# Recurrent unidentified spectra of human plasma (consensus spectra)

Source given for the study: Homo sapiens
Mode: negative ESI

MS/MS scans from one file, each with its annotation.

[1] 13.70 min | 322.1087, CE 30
234.0919 / 100 = C16H12NO- (C3H4O3 lost) | 260.1078 / 45 = C18H14NO- (CH2O3 lost) | 263.0948 / 42 = C17H13NO2-• | 322.1082 / 16 = C19H16NO4- (precursor) | 248.0713 / 15 = C16H10NO2- (C3H6O2 lost) | 262.0871 / 14 = C17H12NO2- (C2H4O2 lost)
174.9555 / 14 | 276.1027 / 13 = C18H14NO2- (CH2O2 lost) | 146.9606 / 12 | 235.0953 / 11 | 248.1078 / 9 = C17H14NO- (C2H2O3 lost) | 102.9329 / 8
278.1182 / 8 = C18H16NO2- (CO2 lost) | 261.1112 / 7 | 246.0924 / 6 = C17H12NO- (C2H4O3 lost) | 186.9293 / 6 | 304.0974 / 6 = C19H14NO3- (H2O lost) | 102.9490 / 6
144.9586 / 5 | 72.9925 / 5 = C2HO3- | 264.0986 / 5 | 126.9043 / 5
Result: The ion is C19H16NO4-.

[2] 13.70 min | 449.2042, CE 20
357.1452 / 100 = C19H21N2O5- (C2H8N2O2 lost) | 431.1930 / 77 = C21H27N4O6- (H2O lost) | 432.1965 / 18 | 358.1486 / 17 | 449.2031 / 11 = C21H29N4O7- (precursor) | 260.1286 / 4
277.1560 / 1
Result: Likely formula C21H30N4O7 ([M-H]-, ion C21H29N4O7-).

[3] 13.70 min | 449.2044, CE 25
357.1454 / 100 = C19H21N2O5- (C2H8N2O2 lost) | 431.1930 / 24 = C21H27N4O6- (H2O lost) | 358.1486 / 16 | 260.1293 / 9 = C15H18NO3- | 432.1961 / 5 | 259.1452 / 3
130.0873 / 2 | 96.0091 / 2 | 98.0247 / 2 | 277.1558 / 2 | 313.1556 / 2
Result: Likely formula C21H30N4O7 ([M-H]-, ion C21H29N4O7-).

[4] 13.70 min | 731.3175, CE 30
184.0718 / 100 = C7H10N3O3- | 128.0342 / 39 = C5H6NO3- | 185.0557 / 36 = C7H9N2O4- | 722.3108 / 36 | 408.1151 / 34 | 354.1046 / 33
713.8013 / 31 | 704.7934 / 28 | 722.8104 / 22 | 443.1523 / 22 | 396.1149 / 20 | 443.2363 / 18
714.2994 / 18 | 713.3049 / 18 = C33H42FN8O9- (H2O lost) | 173.1033 / 17 = C6H13N4O2- | 241.0933 / 17 | 294.1566 / 16 = C13H20N5O3- | 731.3160 / 16 = C33H44FN8O10- (precursor)
426.1245 / 15 | 705.2928 / 14 | 127.0503 / 12 = C5H7N2O2- | 695.7865 / 12
Result: C33H44FN8O10- fits the precursor and fragments; [M-H]- of C33H45FN8O10. Structure not assigned.

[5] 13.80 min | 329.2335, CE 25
329.2329 / 100 = C18H33O5- (precursor) | 89.0238 / 3 = C3H5O3- | 261.1336 / 2 | 141.0915 / 2 = C8H13O2- | 146.9227 / 2 | 102.9329 / 1
311.2219 / 1 = C18H31O4- (H2O lost) | 199.1335 / 1 = C11H19O3- | 261.0736 / 1 | 126.9043 / 1
Result: The ion is C18H33O5-.

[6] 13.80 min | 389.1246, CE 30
135.0447 / 100 = C8H7O2- | 313.1077 / 81 = C18H17O5- (C2H4O3 lost) | 389.1239 / 80 = C20H21O8- (precursor) | 174.9557 / 56 | 371.1133 / 37 = C20H19O7- (H2O lost) | 179.0347 / 35 = C9H7O4-
309.1129 / 34 = C19H17O4- (CH4O4 lost) | 209.0815 / 29 = C11H13O4- | 312.1000 / 28 = C18H16O5-• | 327.1236 / 27 = C19H19O5- (CH2O3 lost) | 295.0972 / 25 = C18H15O4- (C2H6O4 lost) | 195.0660 / 19 = C10H11O4-
146.9607 / 19 | 149.0604 / 19 = C9H9O2- | 345.1339 / 19 = C19H21O6- (CO2 lost) | 267.1024 / 17 = C17H15O3- | 299.1285 / 15 = C18H19O4- (C2H2O4 lost) | 257.0817 / 15 = C15H13O4-
237.0919 / 14 = C16H13O2- | 294.0894 / 13 = C18H14O4-• | 269.1180 / 13 = C17H17O3- | 297.0765 / 12 = C17H13O5- (C3H8O3 lost)
Result: Likely formula C20H22O8 ([M-H]-, ion C20H21O8-).
Chance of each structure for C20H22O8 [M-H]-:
COc1cc(CCC(=O)O)ccc1Oc1cc(CCC(=O)O)cc(OC)c1O (in silico) 8%
CCCc1cc(OC)cc(Oc2c(O)cc(O)cc2CCC(=O)O)c1C(=O)O (in silico) 4%
other 88%

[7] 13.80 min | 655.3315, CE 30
426.2353 / 100 | 210.0768 / 20 = C10H12NO4- | 427.2385 / 11 | 113.0717 / 10 = C5H9N2O- | 127.0509 / 10 = C5H7N2O2- | 166.0869 / 9 = C9H12NO2-
280.1664 / 7 = C14H22N3O3- | 338.1353 / 6 = C15H20N3O6- | 297.1927 / 4 = C14H25N4O3- | 392.2665 / 4 | 236.1760 / 4 | 436.2564 / 4
408.2251 / 3 | 145.0613 / 3 | 243.0617 / 3 | 138.0553 / 3 | 637.3191 / 3 | 128.0347 / 2
227.1030 / 2 | 524.2367 / 2 | 228.0872 / 2 | 199.0716 / 1
Result: Likely formula C29H48N6O11 ([M-H]-, ion C29H47N6O11-).

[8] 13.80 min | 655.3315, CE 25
426.2354 / 100 | 210.0769 / 14 = C10H12NO4- | 338.1355 / 12 = C15H20N3O6- | 427.2382 / 12 | 637.3191 / 10 = C29H45N6O10- (H2O lost) | 524.2356 / 10 = C23H34N5O9-
436.2559 / 5 | 655.3319 / 5 = C29H47N6O11- (precursor) | 166.0865 / 4 = C9H12NO2- | 280.1663 / 4 = C14H22N3O3- | 243.0617 / 4 | 408.2248 / 4
127.0507 / 3 | 392.2659 / 3 | 113.0714 / 3 | 227.1032 / 3 | 297.1927 / 2 | 225.0513 / 2
638.3241 / 2 | 228.0868 / 2 | 128.0347 / 2 | 480.2470 / 2
Result: Likely formula C29H48N6O11 ([M-H]-, ion C29H47N6O11-). Class: Polypeptides.

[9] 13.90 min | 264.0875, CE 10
246.0767 / 100 = C13H12NO4- (H2O lost) | 164.0713 / 34 = C9H10NO2- | 264.0871 / 25 = C13H14NO5- (precursor) | 196.0104 / 15 | 247.0802 / 14 | 220.9754 / 12
202.0874 / 8 = C12H12NO2- (CH2O3 lost) | 165.0746 / 4 | 112.9850 / 3 | 196.8684 / 3 | 217.8603 / 3 | 197.0424 / 3
98.0243 / 2
Result: Likely formula C13H15NO5 ([M-H]-, ion C13H14NO5-).
Chance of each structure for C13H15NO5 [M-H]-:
N-succinyl-phenylalanine, O=C(O)CCC(=O)NC(Cc1ccccc1)C(=O)O 15%
other 85%

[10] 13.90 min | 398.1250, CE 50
250.0873 / 100 = C16H12NO2- | 72.9933 / 46 = C2HO3- | 251.0948 / 43 = C16H13NO2-• | 264.1030 / 36 = C17H14NO2- | 234.0924 / 28 = C16H12NO- | 249.0795 / 26 = C16H11NO2-•
141.0584 / 25 = C10H7N-• | 116.0506 / 21 = C8H6N- | 248.0717 / 15 = C16H10NO2- | 262.0872 / 15 = C17H12NO2- | 158.0611 / 14 = C10H8NO- | 276.1029 / 13 = C18H14NO2-
142.0664 / 11 = C10H8N- | 310.1084 / 10 = C18H16NO4- (C3H4O3 lost) | 136.0530 / 10 | 140.0505 / 10 = C10H6N- | 265.1082 / 8 | 149.0607 / 7 = C9H9O2-
172.9767 / 7 | 292.0977 / 7 = C18H14NO3- | 89.0244 / 6 = C3H5O3- | 135.0451 / 6 = C8H7O2-
Result: Ion formula probably C21H20NO7-.

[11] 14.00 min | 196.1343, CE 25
196.1340 / 100 = C11H18NO2- (precursor) | 178.1235 / 5 = C11H16NO- (H2O lost) | 155.1077 / 5 = C9H15O2- (C2H3N lost) | 70.0662 / 3 = C4H8N- | 59.0139 / 2 = C2H3O2- | 129.0556 / 2
153.0920 / 2 = C9H13O2- (C2H5N lost) | 176.1078 / 1 | 148.0767 / 1 = C9H10NO- (C2H8O lost) | 122.0973 / 1 = C8H12N- (C3H6O2 lost) | 160.8418 / 1 | 95.0499 / 1 = C6H7O-
149.0843 / 1 = C9H11NO-•
Result: The ion is C11H18NO2-.

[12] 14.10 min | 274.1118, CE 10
274.1113 / 100 = C12H20NO4S- (precursor) | 240.1237 / 70 = C12H18NO4- (H2S lost) | 196.1339 / 36 = C11H18NO2- (CH2O2S lost) | 241.1271 / 8 | 112.9852 / 6 | 197.1373 / 3
206.8974 / 2 | 185.8839 / 1
Result: Likely formula C12H21NO4S ([M-H]-, ion C12H20NO4S-).

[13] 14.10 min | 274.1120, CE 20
196.1341 / 100 = C11H18NO2- (CH2O2S lost) | 240.1239 / 33 = C12H18NO4- (H2S lost) | 197.1376 / 9 | 274.1117 / 7 = C12H20NO4S- (precursor) | 112.9854 / 5 | 241.1274 / 3
185.8842 / 3 | 206.8977 / 2 | 187.0060 / 1
Result: Likely formula C12H21NO4S ([M-H]-, ion C12H20NO4S-).

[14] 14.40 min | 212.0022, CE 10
212.0019 / 100 = C8H6NO4S- (precursor) | 132.0452 / 5 = C8H6NO- (SO3 lost) | 167.9178 / 1 | 166.9932 / 1
Result: Likely formula C8H7NO4S ([M-H]-, ion C8H6NO4S-).
Chance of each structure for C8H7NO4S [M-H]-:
Indoxyl sulfate, O=S(=O)(O)Oc1c[nH]c2ccccc12 26%
other 74%

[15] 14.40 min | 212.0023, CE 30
132.0451 / 100 = C8H6NO- (SO3 lost) | 212.0020 / 18 = C8H6NO4S- (precursor) | 68.9954 / 13 | 133.0483 / 8 | 184.9683 / 5 | 185.0492 / 5
126.9045 / 4 | 166.9931 / 4 | 80.9647 / 3 | 93.0341 / 3 | 79.9568 / 2 | 172.9909 / 2
89.0239 / 2 | 162.9289 / 1 | 164.9445 / 1 | 81.0340 / 1 | 183.0332 / 1 | 69.0340 / 1
203.0595 / 1
Result: Likely formula C8H7NO4S ([M-H]-, ion C8H6NO4S-).
Chance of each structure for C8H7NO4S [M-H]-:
Indoxyl sulfate, O=S(=O)(O)Oc1c[nH]c2ccccc12 31%
other 69%

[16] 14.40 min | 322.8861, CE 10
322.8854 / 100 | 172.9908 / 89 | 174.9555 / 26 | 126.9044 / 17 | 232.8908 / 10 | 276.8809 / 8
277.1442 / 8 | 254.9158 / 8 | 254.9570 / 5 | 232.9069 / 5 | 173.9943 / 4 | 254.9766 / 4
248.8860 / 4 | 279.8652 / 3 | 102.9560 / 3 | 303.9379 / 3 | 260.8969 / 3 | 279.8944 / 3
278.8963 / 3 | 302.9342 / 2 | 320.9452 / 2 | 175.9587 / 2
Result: Not annotated.

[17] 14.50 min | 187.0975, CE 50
109.0656 / 100 = C7H9O- (C2H6O3 lost) | 125.0969 / 89 = C8H13O- (CH2O3 lost) | 122.8939 / 86 | 93.0344 / 85 = C6H5O- (C3H10O3 lost) | 143.1074 / 57 = C8H15O2- (CO2 lost) | 123.0813 / 53 = C8H11O- (CH2O2 + H2O lost)
57.9754 / 37 | 143.8986 / 26 | 99.9256 / 24 | 107.0499 / 19 = C7H7O- (C2H8O3 lost) | 142.8974 / 17 | 125.8729 / 17
159.8936 / 16 | 142.9395 / 14 | 158.8927 / 11 | 83.9306 / 10 | 141.8676 / 8 | 94.9801 / 8
168.9058 / 8 | 76.9697 / 7 | 94.0373 / 7 | 115.0203 / 7
Result: Likely formula C9H16O4 ([M-H]-, ion C9H15O4-).

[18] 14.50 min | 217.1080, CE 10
217.1078 / 100 = C10H17O5- (precursor) | 87.0084 / 75 = C3H3O3- | 129.0917 / 25 = C7H13O2- (C3H4O3 lost) | 155.1073 / 23 = C9H15O2- (CH2O3 lost) | 137.0967 / 19 = C9H13O- (CH4O4 lost) | 73.0291 / 19 = C3H5O2-
83.0498 / 11 = C5H7O- | 127.8697 / 10 | 75.0082 / 6 = C2H3O3- | 59.0132 / 5 = C2H3O2- | 199.0972 / 4 = C10H15O4- (H2O lost) | 148.9795 / 4
146.9604 / 3 | 72.9925 / 2 | 138.0996 / 2 | 89.0237 / 1 | 180.9166 / 1
Result: The ion is C10H17O5-.

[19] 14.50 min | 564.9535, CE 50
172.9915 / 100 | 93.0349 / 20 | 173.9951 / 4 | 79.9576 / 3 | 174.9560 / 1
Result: No confident match or formula.

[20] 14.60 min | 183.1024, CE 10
183.1023 / 100 = C10H15O3- (precursor) | 113.0605 / 26 = C6H9O2- (C4H6O lost) | 165.0917 / 22 = C10H13O2- (H2O lost) | 138.9066 / 8 | 139.1124 / 5 = C9H15O- (CO2 lost) | 87.0450 / 5 = C4H7O2- (C6H8O lost)
127.0761 / 4 = C7H11O2- (C3H4O lost) | 155.1071 / 3 = C9H15O2- (CO lost) | 136.8942 / 3 | 99.0809 / 2 = C6H11O- (C4H4O2 lost) | 94.9164 / 1 | 166.0946 / 1
112.9851 / 1
Result: The ion is C10H15O3-.
